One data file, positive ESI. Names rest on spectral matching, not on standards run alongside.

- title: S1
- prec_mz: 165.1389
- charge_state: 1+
MZ=165.1389 rel=100 annotation=precursor,
MZ=151.1187 rel=2,
MZ=150.1148 rel=21 annotation=C9H14N2+•,
MZ=149.1076 rel=34 annotation=C9H13N2+ loss of CH4,
MZ=135.0919 rel=1,
MZ=124.0976 rel=4,
MZ=123.0919 rel=20 annotation=C7H11N2+ loss of C3H6,
MZ=121.0764 rel=1,
MZ=109.0762 rel=1,
MZ=108.0681 rel=1,
MZ=82.0521 rel=1,
MZ=81.0448 rel=3 annotation=C4H5N2+ loss of C6H12
Call: Ion C10H17N2+, likely [M+H]+ of C10H16N2; structure open. tR 95 s.
Possible structures for C10H16N2 [M+H]+ (probability): CC(C)c1cnc2n1CCCC2: 7%; 2,5-Diisopropyl-pyrazine, CC(C)c1cnc(C(C)C)cn1: 4%; not listed: 89%

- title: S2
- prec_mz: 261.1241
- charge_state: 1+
MZ=261.1243 rel=100 annotation=precursor,
MZ=155.0821 rel=10 annotation=C7H11N2O2+ (piece *C1N=C(O)C2CCCN2C1=O),
MZ=154.0749 rel=11,
MZ=137.0799 rel=4,
MZ=136.0760 rel=40 annotation=C8H10NO+ tyrosine immonium,
MZ=119.0496 rel=6 annotation=C8H7O+,
MZ=113.0738 rel=6,
MZ=108.0526 rel=5,
MZ=107.0493 rel=49 annotation=C7H7O+ hydroxybenzyl,
MZ=98.0605 rel=14 annotation=C5H8NO+,
MZ=91.0540 rel=5 annotation=C7H7+ benzyl/tropylium,
MZ=70.0651 rel=17 annotation=C4H8N+ pyrrolinium (proline/pyrrolidine immonium)
Call: Putatively cyclo(tyrosyl-prolyl) (C14H16N2O3, [M+H]+): O=C1C(Cc2ccc(O)cc2)N=C(O)C2CCCN12 A positional isomer or stereoisomer could give the same spectrum. Compound class: Organic acids and derivatives > Carboxylic acids and derivatives. tR 108 s.

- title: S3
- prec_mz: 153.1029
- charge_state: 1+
MZ=153.1028 rel=100 annotation=precursor,
MZ=151.1234 rel=2,
MZ=138.0794 rel=11 annotation=C7H10N2O+•,
MZ=137.1039 rel=2,
MZ=137.0713 rel=5 annotation=C7H9N2O+ loss of CH4,
MZ=136.0995 rel=26 annotation=C8H12N2+•,
MZ=135.0918 rel=19 annotation=C8H11N2+ loss of H2O,
MZ=125.0707 rel=2,
MZ=124.0996 rel=8,
MZ=122.0611 rel=2,
MZ=121.0758 rel=35 annotation=C7H9N2+ loss of CH4O,
MZ=120.0686 rel=59 annotation=C7H8N2+•,
MZ=119.0610 rel=9 annotation=C7H7N2+ loss of CH6O,
MZ=109.0760 rel=13 annotation=C6H9N2+ loss of C2H4O,
MZ=108.0686 rel=11 annotation=C6H8N2+•,
MZ=107.0604 rel=3 annotation=C6H7N2+ loss of C2H6O,
MZ=95.0603 rel=3 annotation=C5H7N2+ loss of C3H6O,
MZ=94.0646 rel=3 annotation=C6H8N+ loss of C2H5NO,
MZ=94.0533 rel=3,
MZ=93.0456 rel=3 annotation=C5H5N2+ loss of C3H8O,
MZ=92.0496 rel=3 annotation=C6H6N+ loss of C2H7NO,
MZ=80.0499 rel=2 annotation=C5H6N+ loss of C3H7NO
Call: Composition C8H13N2O+; not identified further. tR 155 s.

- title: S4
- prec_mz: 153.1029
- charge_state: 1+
MZ=153.1025 rel=100 annotation=precursor,
MZ=138.0789 rel=12 annotation=C7H10N2O+•,
MZ=137.0711 rel=4 annotation=C7H9N2O+ loss of CH4,
MZ=136.0988 rel=3,
MZ=135.0919 rel=8 annotation=C8H11N2+ loss of H2O,
MZ=125.0708 rel=1,
MZ=124.0995 rel=7,
MZ=123.0916 rel=2,
MZ=121.0736 rel=9,
MZ=120.0684 rel=57 annotation=C7H8N2+•,
MZ=119.0608 rel=9 annotation=C7H7N2+ loss of CH6O,
MZ=109.0763 rel=11 annotation=C6H9N2+ loss of C2H4O,
MZ=108.0685 rel=4,
MZ=107.0612 rel=2,
MZ=95.0603 rel=2,
MZ=94.0647 rel=2,
MZ=94.0530 rel=1,
MZ=93.0568 rel=2,
MZ=92.0497 rel=3 annotation=C6H6N+ loss of C2H7NO,
MZ=80.0494 rel=2 annotation=C5H6N+ loss of C3H7NO
Call: Composition C8H13N2O+; not identified further. tR 199 s.

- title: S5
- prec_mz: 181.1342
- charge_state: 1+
MZ=181.1339 rel=100 annotation=precursor,
MZ=166.1469 rel=9,
MZ=165.1372 rel=8,
MZ=164.1311 rel=24 annotation=C10H16N2+•,
MZ=163.1234 rel=13 annotation=C10H15N2+ loss of H2O,
MZ=151.1232 rel=11 annotation=C9H15N2+ loss of CH2O,
MZ=150.1112 rel=5,
MZ=149.1078 rel=43 annotation=C9H13N2+ loss of CH4O,
MZ=138.0790 rel=4,
MZ=137.0714 rel=9 annotation=C7H9N2O+ loss of C3H8,
MZ=136.1121 rel=7 annotation=C9H14N+ loss of CH3NO,
MZ=134.0845 rel=7,
MZ=133.0773 rel=7,
MZ=132.0814 rel=12 annotation=C9H10N+ loss of CH7NO,
MZ=125.0712 rel=6 annotation=C6H9N2O+ loss of C4H8,
MZ=124.0984 rel=4,
MZ=123.0920 rel=33 annotation=C7H11N2+ loss of C3H6O,
MZ=122.0951 rel=10,
MZ=122.0820 rel=13,
MZ=121.0763 rel=80 annotation=C7H9N2+ loss of C3H8O,
MZ=119.0609 rel=6 annotation=C7H7N2+ loss of C3H10O,
MZ=117.0576 rel=4,
MZ=111.0923 rel=9 annotation=C6H11N2+ loss of C4H6O,
MZ=109.0762 rel=27 annotation=C6H9N2+ loss of C4H8O,
MZ=108.0685 rel=21 annotation=C6H8N2+•,
MZ=107.0606 rel=11 annotation=C6H7N2+ loss of C4H10O,
MZ=106.0652 rel=6 annotation=C7H8N+ loss of C3H9NO,
MZ=96.0684 rel=10,
MZ=95.0606 rel=21 annotation=C5H7N2+ loss of C5H10O,
MZ=94.0652 rel=10 annotation=C6H8N+ loss of C4H9NO,
MZ=93.0449 rel=12 annotation=C5H5N2+ loss of C5H12O,
MZ=82.0652 rel=6 annotation=C5H8N+ loss of C5H9NO,
MZ=82.0525 rel=7,
MZ=81.0569 rel=5,
MZ=80.0495 rel=10 annotation=C5H6N+,
MZ=69.0447 rel=9 annotation=C3H5N2+
Call: Composition C10H17N2O+; not identified further. tR 255 s.

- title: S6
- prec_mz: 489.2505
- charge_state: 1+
MZ=246.1320 rel=15,
MZ=245.1289 rel=100 annotation=C14H17N2O2+,
MZ=217.1348 rel=4,
MZ=154.0741 rel=3,
MZ=120.0812 rel=12 annotation=C8H10N+,
MZ=70.0647 rel=8 annotation=C4H8N+
Call: Composition C28H33N4O4+; not identified further. Class: Carboxylic acids and derivatives. tR 276 s.

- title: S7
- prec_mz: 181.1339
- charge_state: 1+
MZ=181.1337 rel=92 annotation=precursor,
MZ=165.1345 rel=7,
MZ=164.1310 rel=53 annotation=C10H16N2+•,
MZ=163.1232 rel=13 annotation=C10H15N2+ loss of H2O,
MZ=151.0868 rel=3,
MZ=150.1108 rel=13,
MZ=149.1075 rel=100 annotation=C9H13N2+ loss of CH4O,
MZ=148.0998 rel=4,
MZ=147.0919 rel=3,
MZ=136.0997 rel=3,
MZ=134.0840 rel=9,
MZ=133.0763 rel=5 annotation=C8H9N2+ loss of C2H8O,
MZ=123.0916 rel=4 annotation=C7H11N2+ loss of C3H6O,
MZ=121.0762 rel=8 annotation=C7H9N2+ loss of C3H8O,
MZ=109.0762 rel=2,
MZ=108.0681 rel=3,
MZ=107.0606 rel=2,
MZ=95.0608 rel=2
Call: Ion C10H17N2O+, likely [M+H]+ of C10H16N2O; structure open. tR 323 s.
Possible structures for C10H16N2O [M+H]+ (probability): 1-oxido-2,5-di(propan-2-yl)pyrazin-1-ium, CC(C)c1c[n+]([O-])c(C(C)C)cn1: 27%; not listed: 73%

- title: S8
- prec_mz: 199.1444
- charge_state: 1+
MZ=199.1442 rel=100 annotation=precursor,
MZ=197.1288 rel=1,
MZ=182.1416 rel=2,
MZ=182.1003 rel=2,
MZ=166.1428 rel=1,
MZ=165.1389 rel=11,
MZ=163.1235 rel=2 annotation=C10H15N2+ loss of 2 H2O,
MZ=157.0973 rel=3 annotation=C7H13N2O2+ loss of C3H6,
MZ=154.1228 rel=11 annotation=C9H16NO+ loss of CH3NO,
MZ=149.1078 rel=1 annotation=C9H13N2+ loss of CH6O2,
MZ=140.0939 rel=4,
MZ=139.0867 rel=5 annotation=C7H11N2O+ loss of C3H8O,
MZ=137.1073 rel=5 annotation=C8H13N2+ loss of C2H6O2,
MZ=136.1121 rel=3 annotation=C9H14N+ loss of CH5NO2,
MZ=131.0815 rel=3 annotation=C5H11N2O2+ loss of C5H8,
MZ=127.0869 rel=9 annotation=C6H11N2O+ loss of C4H8O,
MZ=125.0712 rel=2 annotation=C6H9N2O+ loss of C4H10O,
MZ=124.0953 rel=2,
MZ=123.0917 rel=14 annotation=C7H11N2+ loss of C3H8O2,
MZ=122.0840 rel=2 annotation=C7H10N2+•,
MZ=121.0765 rel=2 annotation=C7H9N2+ loss of C3H10O2,
MZ=112.0757 rel=11 annotation=C6H10NO+ loss of C4H9NO,
MZ=111.0917 rel=4 annotation=C6H11N2+ loss of C4H8O2,
MZ=109.0761 rel=7 annotation=C6H9N2+ loss of C4H10O2,
MZ=108.0681 rel=2 annotation=C6H8N2+•,
MZ=107.0605 rel=2 annotation=C6H7N2+ loss of C4H12O2,
MZ=97.0761 rel=3 annotation=C5H9N2+,
MZ=96.0804 rel=3 annotation=C6H10N+,
MZ=96.0673 rel=1,
MZ=95.0603 rel=11 annotation=C5H7N2+,
MZ=94.0655 rel=3 annotation=C6H8N+,
MZ=84.0805 rel=5 annotation=C5H10N+,
MZ=82.0648 rel=4 annotation=C5H8N+,
MZ=80.0494 rel=2 annotation=C5H6N+,
MZ=70.0649 rel=2 annotation=C4H8N+,
MZ=69.0696 rel=2 annotation=C5H9+
Call: Ion formula probably C10H19N2O2+. tR 345 s.

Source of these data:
Species: Burkholderia cenocepacia
Acquired on: impact II
Genotype: wild type
Method: positive mode, impact II
Strain: K56-2
Extract: ethyl acetate
Medium: M9 minimal medium
Project: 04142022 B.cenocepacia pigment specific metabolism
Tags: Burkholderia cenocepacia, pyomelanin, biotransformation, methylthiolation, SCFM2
